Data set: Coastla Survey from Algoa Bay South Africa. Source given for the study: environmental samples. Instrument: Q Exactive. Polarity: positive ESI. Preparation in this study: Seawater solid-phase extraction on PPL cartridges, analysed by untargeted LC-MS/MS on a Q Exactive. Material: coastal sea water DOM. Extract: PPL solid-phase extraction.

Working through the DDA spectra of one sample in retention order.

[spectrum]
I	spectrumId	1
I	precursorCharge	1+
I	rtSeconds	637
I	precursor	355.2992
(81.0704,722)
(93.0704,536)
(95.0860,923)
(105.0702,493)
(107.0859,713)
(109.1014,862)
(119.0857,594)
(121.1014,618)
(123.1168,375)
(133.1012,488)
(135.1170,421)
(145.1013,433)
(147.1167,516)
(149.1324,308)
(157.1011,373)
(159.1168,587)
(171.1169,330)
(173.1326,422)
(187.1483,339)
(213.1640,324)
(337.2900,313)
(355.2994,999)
Fragment formulas: 109.1014 C8H13+, 95.0860 C7H11+, 81.0704 C6H9+. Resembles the [M+H-H2O]+ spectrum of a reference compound (CC(C=O)=CCCC(C)C1CCC(C)C12CC=C(C)C(O)C2, m/z 287.2369); the precursor differs by +C5H8. That gives C25H39O+. The scaffold is a hypothesis.

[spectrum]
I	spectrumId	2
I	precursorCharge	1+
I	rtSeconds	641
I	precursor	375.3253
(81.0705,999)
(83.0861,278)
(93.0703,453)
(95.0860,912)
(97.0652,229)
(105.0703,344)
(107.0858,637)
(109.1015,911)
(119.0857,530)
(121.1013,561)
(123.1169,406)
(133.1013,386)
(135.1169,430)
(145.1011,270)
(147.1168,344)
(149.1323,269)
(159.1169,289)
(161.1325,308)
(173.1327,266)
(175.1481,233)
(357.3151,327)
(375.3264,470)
Fragment formulas: 95.0860 C7H11+, 81.0705 C6H9+. The ion is C25H43O2+.

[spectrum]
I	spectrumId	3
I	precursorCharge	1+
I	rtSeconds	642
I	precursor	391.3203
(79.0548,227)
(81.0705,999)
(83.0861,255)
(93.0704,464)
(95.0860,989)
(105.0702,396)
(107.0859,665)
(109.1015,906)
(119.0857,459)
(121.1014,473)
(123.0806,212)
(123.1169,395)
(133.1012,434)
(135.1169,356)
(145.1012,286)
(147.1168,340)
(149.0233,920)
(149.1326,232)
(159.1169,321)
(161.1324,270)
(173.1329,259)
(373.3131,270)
The ion is C25H43O3+.

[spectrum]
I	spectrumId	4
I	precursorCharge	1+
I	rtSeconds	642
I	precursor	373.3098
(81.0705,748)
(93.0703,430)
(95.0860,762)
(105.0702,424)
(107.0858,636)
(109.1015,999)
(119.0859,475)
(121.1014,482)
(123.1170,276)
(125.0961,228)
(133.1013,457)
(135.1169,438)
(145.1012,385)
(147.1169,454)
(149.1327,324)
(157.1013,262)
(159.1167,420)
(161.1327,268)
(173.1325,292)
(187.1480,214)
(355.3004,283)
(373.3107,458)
Main product ions: 147.1169 C11H15+, 119.0859 C9H11+, 109.1015 C8H13+, 107.0858 C8H11+, 95.0860 C7H11+, 81.0705 C6H9+. The ion is C25H41O2+.

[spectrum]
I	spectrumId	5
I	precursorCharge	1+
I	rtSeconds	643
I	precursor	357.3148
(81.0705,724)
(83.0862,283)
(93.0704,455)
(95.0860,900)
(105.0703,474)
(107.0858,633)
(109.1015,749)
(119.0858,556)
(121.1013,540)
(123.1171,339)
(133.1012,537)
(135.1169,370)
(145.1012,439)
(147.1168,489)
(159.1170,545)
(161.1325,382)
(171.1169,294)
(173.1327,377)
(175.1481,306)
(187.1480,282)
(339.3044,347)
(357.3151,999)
The ion is C25H41O+.

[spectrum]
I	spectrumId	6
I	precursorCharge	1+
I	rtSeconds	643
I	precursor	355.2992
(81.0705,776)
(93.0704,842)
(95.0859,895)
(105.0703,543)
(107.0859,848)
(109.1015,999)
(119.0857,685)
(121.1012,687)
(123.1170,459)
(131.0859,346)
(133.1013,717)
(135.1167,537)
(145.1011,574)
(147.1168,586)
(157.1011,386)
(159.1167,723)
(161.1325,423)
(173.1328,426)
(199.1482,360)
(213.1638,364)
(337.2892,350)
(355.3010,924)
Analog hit: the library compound | CC(C=O)=CCCC(C)C1CCC(C)C12CC=C(C)C(O)C2 | [M+H-H2O]+ | delta +68.0626 | +C5H8. That gives C25H39O+. Treat the relationship as a lead only. Possibly an in-source product of 4.

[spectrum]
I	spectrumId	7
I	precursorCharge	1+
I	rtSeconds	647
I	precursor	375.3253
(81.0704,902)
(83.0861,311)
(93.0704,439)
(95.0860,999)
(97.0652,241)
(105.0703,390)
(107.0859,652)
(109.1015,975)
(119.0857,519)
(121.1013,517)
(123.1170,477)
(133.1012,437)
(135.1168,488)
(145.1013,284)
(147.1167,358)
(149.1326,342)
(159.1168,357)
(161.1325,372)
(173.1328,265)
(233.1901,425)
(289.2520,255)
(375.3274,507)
Peaks explained: 109.1015 C8H13+, 95.0860 C7H11+, 81.0704 C6H9+. The ion is C25H43O2+.

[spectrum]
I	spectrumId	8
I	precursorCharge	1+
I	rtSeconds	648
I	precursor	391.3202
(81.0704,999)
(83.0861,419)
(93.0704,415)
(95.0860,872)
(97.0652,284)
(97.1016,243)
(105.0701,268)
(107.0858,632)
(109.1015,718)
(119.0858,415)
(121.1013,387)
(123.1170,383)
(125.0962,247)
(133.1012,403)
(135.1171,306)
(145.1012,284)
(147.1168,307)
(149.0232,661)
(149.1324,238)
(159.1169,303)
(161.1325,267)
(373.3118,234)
Fragment formulas: 119.0858 C9H11+, 109.1015 C8H13+, 107.0858 C8H11+, 95.0860 C7H11+, 83.0861 C6H11+, 81.0704 C6H9+. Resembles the [M+H-H2O]+ spectrum of Panaxatriol (CC1(C)CCCC(C)(C2CCC3(C)C2C(O)CC2C4(C)CCC(O)C(C)(C)C4C(O)CC23C)O1, m/z 459.3833); the precursor differs by -C5H8. Ion formula C25H43O3+. The link is tentative.

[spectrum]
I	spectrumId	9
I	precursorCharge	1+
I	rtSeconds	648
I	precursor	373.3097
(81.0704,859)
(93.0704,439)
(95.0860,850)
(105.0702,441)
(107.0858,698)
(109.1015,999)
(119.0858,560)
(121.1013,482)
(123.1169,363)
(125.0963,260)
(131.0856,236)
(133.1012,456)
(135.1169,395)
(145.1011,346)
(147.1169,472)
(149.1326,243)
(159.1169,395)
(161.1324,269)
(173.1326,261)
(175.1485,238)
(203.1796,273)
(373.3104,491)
The ion is C25H41O2+.

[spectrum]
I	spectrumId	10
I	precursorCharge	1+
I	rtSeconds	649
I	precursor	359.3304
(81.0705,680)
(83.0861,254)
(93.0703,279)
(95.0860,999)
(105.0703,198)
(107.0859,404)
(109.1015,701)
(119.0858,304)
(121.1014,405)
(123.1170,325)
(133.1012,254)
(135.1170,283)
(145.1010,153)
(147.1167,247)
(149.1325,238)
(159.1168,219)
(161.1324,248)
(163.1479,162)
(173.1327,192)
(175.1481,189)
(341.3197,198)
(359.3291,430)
The ion is C25H43O+.

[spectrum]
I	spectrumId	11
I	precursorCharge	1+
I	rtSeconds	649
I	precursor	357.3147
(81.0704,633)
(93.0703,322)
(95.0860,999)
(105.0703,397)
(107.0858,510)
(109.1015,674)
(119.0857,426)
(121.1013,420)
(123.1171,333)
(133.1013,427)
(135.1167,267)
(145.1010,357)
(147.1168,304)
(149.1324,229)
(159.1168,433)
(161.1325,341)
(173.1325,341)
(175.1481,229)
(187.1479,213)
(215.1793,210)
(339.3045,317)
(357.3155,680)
The ion is C25H41O+.

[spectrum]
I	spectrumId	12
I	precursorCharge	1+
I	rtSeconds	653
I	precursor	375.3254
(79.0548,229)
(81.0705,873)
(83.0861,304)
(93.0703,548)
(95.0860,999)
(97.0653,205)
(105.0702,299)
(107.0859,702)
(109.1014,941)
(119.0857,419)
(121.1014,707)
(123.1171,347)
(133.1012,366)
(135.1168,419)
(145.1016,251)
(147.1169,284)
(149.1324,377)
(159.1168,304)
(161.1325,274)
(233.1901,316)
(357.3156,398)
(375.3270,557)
The ion is C25H43O2+.

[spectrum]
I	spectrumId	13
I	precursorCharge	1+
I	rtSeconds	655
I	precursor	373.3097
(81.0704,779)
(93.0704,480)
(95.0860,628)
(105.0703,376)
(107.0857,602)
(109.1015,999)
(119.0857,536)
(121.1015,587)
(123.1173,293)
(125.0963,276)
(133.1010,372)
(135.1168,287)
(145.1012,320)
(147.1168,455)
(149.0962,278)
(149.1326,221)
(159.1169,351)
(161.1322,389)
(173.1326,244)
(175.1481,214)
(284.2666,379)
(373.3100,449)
Assigned ions: 109.1015 C8H13+, 95.0860 C7H11+, 81.0704 C6H9+. The ion is C25H41O2+.

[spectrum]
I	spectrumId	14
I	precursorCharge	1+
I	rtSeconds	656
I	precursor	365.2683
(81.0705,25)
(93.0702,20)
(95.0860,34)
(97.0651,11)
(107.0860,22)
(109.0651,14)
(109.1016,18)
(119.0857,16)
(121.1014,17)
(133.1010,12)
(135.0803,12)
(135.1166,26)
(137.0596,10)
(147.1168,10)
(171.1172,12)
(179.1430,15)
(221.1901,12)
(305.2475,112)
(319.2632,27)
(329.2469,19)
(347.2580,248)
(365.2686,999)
Assigned ions: 347.2580 C22H35O3+, 305.2475 C20H33O2+, 95.0860 C7H11+. The ion is C22H37O4+.

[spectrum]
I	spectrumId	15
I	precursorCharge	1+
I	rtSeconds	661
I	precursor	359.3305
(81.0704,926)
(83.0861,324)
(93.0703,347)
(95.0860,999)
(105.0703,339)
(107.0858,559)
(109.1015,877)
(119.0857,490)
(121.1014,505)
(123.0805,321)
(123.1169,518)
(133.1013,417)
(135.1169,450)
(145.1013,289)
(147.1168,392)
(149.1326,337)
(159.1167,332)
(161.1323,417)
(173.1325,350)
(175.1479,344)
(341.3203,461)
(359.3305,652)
Fragments: 95.0860 C7H11+, 81.0704 C6H9+. The ion is C25H43O+.

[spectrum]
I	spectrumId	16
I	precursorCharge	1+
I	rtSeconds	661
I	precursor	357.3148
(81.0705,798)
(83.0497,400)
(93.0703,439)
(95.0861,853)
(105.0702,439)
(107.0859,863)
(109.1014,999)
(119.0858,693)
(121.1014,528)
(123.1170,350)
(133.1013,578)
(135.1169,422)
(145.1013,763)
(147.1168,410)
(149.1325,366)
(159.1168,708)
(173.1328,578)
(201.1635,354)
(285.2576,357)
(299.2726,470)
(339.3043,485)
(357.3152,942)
Main product ions: 109.1014 C8H13+, 107.0859 C8H11+. The ion is C25H41O+.

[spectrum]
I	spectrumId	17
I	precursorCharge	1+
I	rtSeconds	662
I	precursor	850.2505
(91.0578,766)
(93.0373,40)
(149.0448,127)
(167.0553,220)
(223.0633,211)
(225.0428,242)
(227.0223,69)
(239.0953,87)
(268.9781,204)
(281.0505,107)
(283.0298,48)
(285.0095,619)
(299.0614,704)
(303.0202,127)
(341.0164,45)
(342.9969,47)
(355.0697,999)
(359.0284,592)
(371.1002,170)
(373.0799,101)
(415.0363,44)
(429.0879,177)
No confident match or formula.

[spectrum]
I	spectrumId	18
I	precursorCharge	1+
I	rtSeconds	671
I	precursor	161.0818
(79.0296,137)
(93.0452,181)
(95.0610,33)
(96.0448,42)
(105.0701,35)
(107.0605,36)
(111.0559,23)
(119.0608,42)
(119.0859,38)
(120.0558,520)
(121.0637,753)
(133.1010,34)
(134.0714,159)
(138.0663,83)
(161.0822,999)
Peaks explained: 134.0714 C7H8N3+, 120.0558 C6H6N3+, 93.0452 C5H5N2+. The ion is C8H9N4+.

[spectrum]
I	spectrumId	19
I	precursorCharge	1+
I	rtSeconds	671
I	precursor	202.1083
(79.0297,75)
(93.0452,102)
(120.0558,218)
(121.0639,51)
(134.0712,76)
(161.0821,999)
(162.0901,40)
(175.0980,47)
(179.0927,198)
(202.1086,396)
Assigned ions: 175.0980 C9H11N4+, 161.0821 C8H9N4+, 134.0712 C7H8N3+, 120.0558 C6H6N3+, 93.0452 C5H5N2+, 79.0297 C4H3N2+. The ion is C10H12N5+.

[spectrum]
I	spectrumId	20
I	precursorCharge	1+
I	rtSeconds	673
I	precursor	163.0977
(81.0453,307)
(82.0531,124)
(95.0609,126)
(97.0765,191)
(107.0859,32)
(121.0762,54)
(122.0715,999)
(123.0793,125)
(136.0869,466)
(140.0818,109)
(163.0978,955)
The ion is C8H11N4+.
